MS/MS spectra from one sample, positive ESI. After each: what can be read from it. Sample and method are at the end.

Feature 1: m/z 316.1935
67.0545 [444](C5H7+) 71.0494 [388](C4H7O+) 79.0543 [456](C6H7+) 81.0700 [743](C6H9+) 85.0648 [390](C5H9O+)
93.0698 [878](C7H9+) 95.0854 [632](C7H11+) 105.0697 [400](C8H9+) 107.0855 [468](C8H11+) 119.0854 [757](C9H11+)
121.1011 [559](C9H13+) 133.1010 [484](C10H13+) 161.1324 [1000](C12H17+) 175.1480 [369](C13H19+) 185.1322 [350](C14H17+)
203.1431 [436](C14H19O+) 221.1533 [404](C14H21O2+ loss of C2H9NOS) 299.1667 [577](C16H27O3S+ loss of NH3)
ID: Tentative composition C16H30NO3S+. RT 3.7 min.

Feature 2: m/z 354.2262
60.0812 [124](C3H10N+) 67.0545 [80](C5H7+) 81.0699 [151](C6H9+) 85.0284 [375](C4H5O2+) 91.0541 [92](C7H7+)
95.0854 [97](C7H11+) 105.0700 [80](C8H9+) 107.0856 [91](C8H11+) 114.0661 [60] 123.1166 [68](C9H15+)
131.0856 [78](C10H11+) 133.1010 [188](C10H13+) 144.1018 [59](C7H14NO2+) 147.1167 [66](C11H15+) 151.1116 [280](C10H15O+)
193.1221 [81](C12H17O2+) 211.1327 [381](C12H19O3+) 354.2291 [1000](precursor)
ID: Level 3: CAR 12:3;O | C19H31NO5 | [M+H]+. RT 3.7 min.

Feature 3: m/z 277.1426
93.0698 [156](C7H9+) 109.1012 [121](C8H13+) 133.1012 [122](C10H13+) 139.0752 [134](C8H11O2+) 151.0752 [106](C9H11O2+)
165.0909 [335](C10H13O2+) 185.1324 [87](C14H17+ loss of C2H4O4) 189.0910 [291](C12H13O2+ loss of C4H8O2) 189.1271 [129](C13H17O+ loss of C3H4O3) 203.1062 [186](C13H15O2+ loss of C3H6O2)
213.1270 [186](C15H17O+ loss of CH2O2 + H2O) 215.1066 [229](C14H15O2+ loss of C2H6O2) 217.1224 [233](C14H17O2+ loss of C2H4O2) 226.0995 [89] 231.1379 [1000](C15H19O2+ loss of CH2O2)
241.1221 [403](C16H17O2+ loss of 2 H2O) 259.1324 [696](C16H19O3+ loss of H2O) 277.1422 [381](precursor)
ID: C16H21O4+; most likely C16H20O4 as [M+H]+. No structure assigned. RT 3.7 min.
Chance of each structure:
- CC1=C(C)C(=O)C(CCC2(C)CCC(=O)O2)=C(C)C1=O as [M+H]+ (21%)
- CC(=CCC1=C(C)C(=O)C(C)=C(C)C1=O)CCC(=O)O as [M+H]+ (16%)
- Tocopheronic acid, CC1=C(C)C(=O)C(CCC(C)(O)CCC(=O)O)=C(C)C1=O as [M+H-H2O]+ (7%)
- none of these (56%)

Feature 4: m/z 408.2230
55.0547 [197](C4H7+) 81.0700 [226](C6H9+) 83.0856 [450](C6H11+) 95.0854 [240](C7H11+) 97.0647 [165](C6H9O+)
105.0698 [131](C8H9+) 115.0753 [331](C6H11O2+) 119.0854 [224](C9H11+) 121.1011 [171](C9H13+) 123.0803 [174](C8H11O+)
127.0752 [196](C7H11O2+) 135.1166 [202](C10H15+) 137.1324 [550](C10H17+) 141.0181 [227](C6H5O4+) 141.0909 [177](C8H13O2+)
161.1324 [942](C12H17+) 179.1429 [1000](C12H19O+) 197.1534 [228](C12H21O2+)
ID: C18H34NO9+; most likely C18H30O9 as [M+NH4]+. No structure assigned. RT 3.7 min.

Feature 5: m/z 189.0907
67.0546 [112](C5H7+) 91.0540 [152](C7H7+ loss of C5H6O2) 95.0855 [96] 97.1010 [103] 105.0699 [211](C8H9+ loss of C4H4O2)
107.0491 [207](C7H7O+ loss of C5H6O) 114.0548 [172] 119.0854 [233](C9H11+ loss of C3H2O2) 129.0696 [204](C10H9+ loss of C2H4O2) 130.0498 [186]
133.1011 [233](C10H13+ loss of C2O2) 143.0855 [326](C11H11+ loss of CH2O2) 145.0646 [177](C10H9O+ loss of C2H4O) 147.0251 [195] 147.0803 [474](C10H11O+ loss of C2H2O)
161.0960 [1000](C11H13O+ loss of CO) 171.0802 [241](C12H11O+ loss of H2O) 189.0906 [831](precursor)
ID: Composition C12H13O2+; not identified further. RT 3.7 min.

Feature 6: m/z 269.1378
79.0543 [389](C6H7+) 81.0700 [519](C6H9+) 91.0541 [510](C7H7+) 93.0698 [465](C7H9+) 105.0698 [425](C8H9+)
107.0490 [396](C7H7O+) 131.0854 [610](C10H11+) 133.0646 [478](C9H9O+) 145.1011 [974](C11H13+) 159.1168 [476](C12H15+)
169.1010 [551](C13H13+) 173.0960 [614](C12H13O+ loss of C2H8O4) 187.1116 [926](C13H15O+ loss of CH6O4) 191.1065 [549](C12H15O2+ loss of C2H6O3) 205.1222 [616](C13H17O2+ loss of CH2O2 + H2O)
215.1067 [612](C14H15O2+ loss of 3 H2O) 223.1327 [815](C13H19O3+ loss of CH2O2) 233.1172 [1000](C14H17O3+ loss of 2 H2O)
ID: Composition C14H21O5+; not identified further. RT 3.7 min.

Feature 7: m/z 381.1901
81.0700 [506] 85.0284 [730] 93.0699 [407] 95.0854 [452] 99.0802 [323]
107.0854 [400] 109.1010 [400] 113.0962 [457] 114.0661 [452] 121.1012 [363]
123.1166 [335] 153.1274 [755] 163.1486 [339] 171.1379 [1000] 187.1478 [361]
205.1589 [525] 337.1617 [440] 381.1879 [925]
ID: Not annotated. RT 3.7 min.

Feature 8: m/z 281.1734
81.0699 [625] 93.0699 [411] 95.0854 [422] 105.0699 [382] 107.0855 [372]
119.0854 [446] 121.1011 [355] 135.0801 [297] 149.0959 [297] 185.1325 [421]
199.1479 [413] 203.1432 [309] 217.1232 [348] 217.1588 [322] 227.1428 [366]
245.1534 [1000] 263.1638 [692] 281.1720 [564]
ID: Not annotated. RT 3.8 min.

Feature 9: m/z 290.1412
61.0400 [25] 71.0494 [269](C4H7O+) 76.0217 [128](C2H6NS+) 81.0700 [32] 95.0854 [43](C7H11+)
101.0419 [37] 109.1011 [48](C8H13+) 118.0320 [128](C4H8NOS+) 122.0269 [1000](C3H8NO2S+) 127.1116 [173](C8H15O+)
130.0498 [59](C5H8NO3+) 146.0269 [86](C5H8NO2S+) 164.0375 [443](C5H10NO3S+) 184.1154 [48](C10H18NS+) 207.1374 [25]
209.1535 [45](C13H21O2+ loss of H3NO2S) 229.1431 [38] 235.1324 [49]
ID: C13H24NO4S+; most likely C13H23NO4S as [M+H]+. No structure assigned. Class: Carboxylic acids and derivatives. RT 3.8 min.

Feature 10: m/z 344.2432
60.0812 [156](C3H10N+) 67.0545 [59](C5H7+) 69.0701 [100](C5H9+) 81.0700 [160](C6H9+) 85.0284 [1000](C4H5O2+)
95.0854 [76](C7H11+) 107.0854 [49](C8H11+) 121.1010 [53](C9H13+) 123.1167 [286](C9H15+) 141.1270 [56](C9H17O+)
144.1017 [66](C7H14NO2+) 145.0494 [109](C6H9O4+) 147.1167 [73](C11H15+) 155.1428 [212](C10H19O+) 165.1273 [50](C11H17O+)
183.1378 [171](C11H19O2+) 289.1790 [61] 344.2430 [824](precursor)
ID: Level 3: CAR 11:1;O | C18H33NO5 | [M+H]+. RT 3.8 min.

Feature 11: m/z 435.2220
71.0857 [183](C5H11+) 81.0699 [125](C6H9+) 85.1012 [224](C6H13+) 93.0698 [130](C7H9+) 95.0854 [212](C7H11+)
99.0803 [285](C6H11O+) 107.0854 [123](C8H11+) 109.1011 [115](C8H13+) 113.0960 [416](C7H13O+) 121.1010 [184](C9H13+)
139.1116 [471](C9H15O+) 141.0181 [138](C6H5O4+) 163.1479 [169](C12H19+) 177.1636 [106](C13H21+) 187.1479 [201](C14H19+)
205.1586 [378](C14H21O+) 223.1691 [1000](C14H23O2+) 241.1796 [128](C14H25O3+)
ID: C20H35O10+; most likely C20H34O10 as [M+H]+. No structure assigned. Class: Fatty Acyls. RT 3.8 min.

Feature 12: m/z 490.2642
60.0812 [60](C3H10N+) 61.0400 [50] 69.0701 [62](C5H9+) 73.0286 [40](C3H5O2+) 85.0284 [1000](C4H5O2+)
95.0856 [36] 107.0856 [34] 121.1011 [31] 135.1167 [36] 153.1272 [127](C10H17O+)
157.0495 [72](C7H9O4+) 171.1380 [31] 217.1228 [44](C14H17O2+) 235.1693 [40](C15H23O2+) 255.1587 [257](C14H23O4+)
314.2316 [732](C17H32NO4+) 315.2361 [56] 490.2651 [202](precursor)
ID: Composition C23H40NO10+; not identified further. Class: Fatty Acyls. RT 3.8 min.

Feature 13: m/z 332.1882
81.0700 [447](C6H9+) 93.0698 [236](C7H9+) 95.0854 [386](C7H11+) 109.1011 [167](C8H13+) 121.0647 [266](C8H9O+)
131.0855 [174](C10H11+) 135.0803 [206](C9H11O+) 149.1324 [375](C11H17+) 159.1168 [250](C12H15+) 173.1324 [854](C13H17+)
183.1165 [173](C14H15+) 191.1429 [411](C13H19O+) 201.1272 [515](C14H17O+) 209.1535 [305](C13H21O2+) 219.1379 [1000](C14H19O2+)
237.1483 [696](C14H21O3+ loss of C2H9NOS) 255.1587 [805](C14H23O4+ loss of C2H7NS) 315.1615 [343](C16H27O4S+ loss of NH3)
ID: Composition C16H30NO4S+; not identified further. RT 3.8 min.

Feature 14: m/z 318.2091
61.0400 [311] 67.0545 [425](C5H7+) 81.0700 [850](C6H9+) 93.0699 [551](C7H9+) 95.0854 [819](C7H11+)
107.0854 [546](C8H11+) 109.1011 [463](C8H13+) 119.0854 [366](C9H11+) 121.1011 [500](C9H13+) 123.1166 [289](C9H15+)
133.1009 [314](C10H13+) 161.1325 [374](C12H17+) 163.1481 [1000](C12H19+) 187.1483 [444](C14H19+) 219.1380 [383]
247.1327 [538] 265.1427 [307] 301.1841 [480](C16H29O3S+ loss of NH3)
ID: Composition C16H32NO3S+; not identified further. RT 3.8 min.

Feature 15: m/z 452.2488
71.0858 [150](C5H11+) 81.0700 [145](C6H9+) 85.1013 [120](C6H13+) 95.0855 [210](C7H11+) 99.0804 [248](C6H11O+)
113.0960 [254](C7H13O+) 121.1010 [168](C9H13+) 139.1116 [222](C9H15O+) 141.0182 [125](C6H5O4+) 161.1325 [224](C12H17+)
163.1484 [140](C12H19+) 177.1640 [131](C13H21+) 179.1432 [209](C12H19O+) 187.1484 [155](C14H19+) 197.1552 [129]
205.1588 [293](C14H21O+) 223.1692 [1000](C14H23O2+) 241.1801 [210](C14H25O3+)
ID: Composition C20H38NO10+; not identified further. Another ion of the same compound would help confirm this. RT 3.8 min.

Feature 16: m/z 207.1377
61.0400 [398] 81.0699 [311](C6H9+) 84.9596 [529] 91.0540 [348](C7H7+) 93.0699 [330](C7H9+)
105.0700 [625](C8H9+) 119.0854 [602](C9H11+ loss of C4H8O2) 125.0963 [295](C8H13O+ loss of C5H6O) 133.1010 [521](C10H13+ loss of C3H6O2) 147.0801 [895](C10H11O+ loss of C3H8O)
147.1168 [1000](C11H15+ loss of C2H4O2) 161.0961 [781](C11H13O+ loss of C2H6O) 161.1329 [488](C12H17+ loss of CH2O2) 171.1170 [318](C13H15+ loss of 2 H2O) 189.0904 [459]
189.1273 [682](C13H17O+ loss of H2O) 190.1073 [388] 207.1382 [903](precursor)
ID: Composition C13H19O2+; not identified further. RT 3.8 min.

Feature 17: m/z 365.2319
81.0699 [194](C6H9+) 93.0699 [190](C7H9+) 95.0856 [189](C7H11+) 105.0698 [146](C8H9+) 107.0854 [206](C8H11+)
133.1010 [151](C10H13+) 147.1167 [219](C11H15+) 149.1325 [483](C11H17+) 175.1116 [152](C12H15O+) 225.1639 [239]
243.1742 [248](C17H23O+) 253.1953 [146](C19H25+) 269.1896 [316](C19H25O+ loss of C2H8O4) 293.1892 [166](C21H25O+ loss of H8O4) 299.1996 [276](C20H27O2+ loss of CH6O3)
311.1996 [419](C21H27O2+ loss of 3 H2O) 329.2106 [1000](C21H29O3+ loss of 2 H2O) 347.2217 [725](C21H31O4+ loss of H2O)
ID: Composition C21H33O5+; not identified further. Class: Steroids and steroid derivatives. RT 3.8 min.

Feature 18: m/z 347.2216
81.0700 [160](C6H9+) 85.0285 [174](C4H5O2+) 93.0699 [176](C7H9+) 95.0854 [145](C7H11+) 107.0854 [151](C8H11+)
109.1011 [103](C8H13+) 121.0647 [117](C8H9O+) 121.1010 [104](C9H13+) 135.0804 [106](C9H11O+) 135.1163 [109](C10H15+)
147.1167 [126](C11H15+) 149.1325 [455](C11H17+) 225.1635 [133](C17H21+) 243.1743 [163](C17H23O+) 269.1903 [130](C19H25O+ loss of C2H6O3)
311.1997 [231](C21H27O2+ loss of 2 H2O) 329.2108 [456](C21H29O3+ loss of H2O) 347.2217 [1000](precursor)
ID: Composition C21H31O4+; not identified further. Class: Steroids and steroid derivatives. RT 3.8 min.

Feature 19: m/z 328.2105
55.0547 [87](C4H7+) 60.0811 [125](C3H10N+) 81.0700 [121](C6H9+) 83.0856 [91](C6H11+) 85.0285 [1000](C4H5O2+)
93.0699 [106](C7H9+) 95.0854 [112](C7H11+) 105.0700 [79](C8H9+) 107.0855 [98](C8H11+) 119.0853 [74](C9H11+)
121.1009 [113](C9H13+) 133.1012 [78](C10H13+) 149.0962 [77](C10H13O+) 167.1061 [73](C10H15O2+) 273.1504 [80]
273.1812 [77] 291.1582 [120] 328.2116 [613](precursor)
ID: Lipid: CAR 10:2;O (C17H29NO5, [M+H]+). RT 3.8 min.

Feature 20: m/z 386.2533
60.0812 [233](C3H10N+) 81.0699 [106](C6H9+) 85.0284 [1000](C4H5O2+) 95.0854 [130](C7H11+) 105.0698 [47](C8H9+)
119.0854 [55](C9H11+) 133.1010 [57](C10H13+) 135.1167 [41](C10H15+) 137.1323 [55](C10H17+) 144.1018 [67](C7H14NO2+)
147.1167 [47](C11H15+) 161.1324 [285](C12H17+) 171.1166 [52](C13H15+) 179.1429 [186](C12H19O+) 189.1271 [59](C13H17O+)
207.1379 [74](C13H19O2+) 281.1740 [67](C16H25O4+) 386.2535 [977](precursor)
ID: [M+H]+ of CAR 13:2;O2, C20H35NO6 (rule-based lipid annotation). RT 3.8 min.

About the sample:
Source: Homo sapiens
Instrument: Q Exactive
Clinical group: no diabetes, overweight
Material: urine
Method: C18 RP-UHPLC, positive mode, Q Exactive
Study: IIN - Seed Urine Data
Accession: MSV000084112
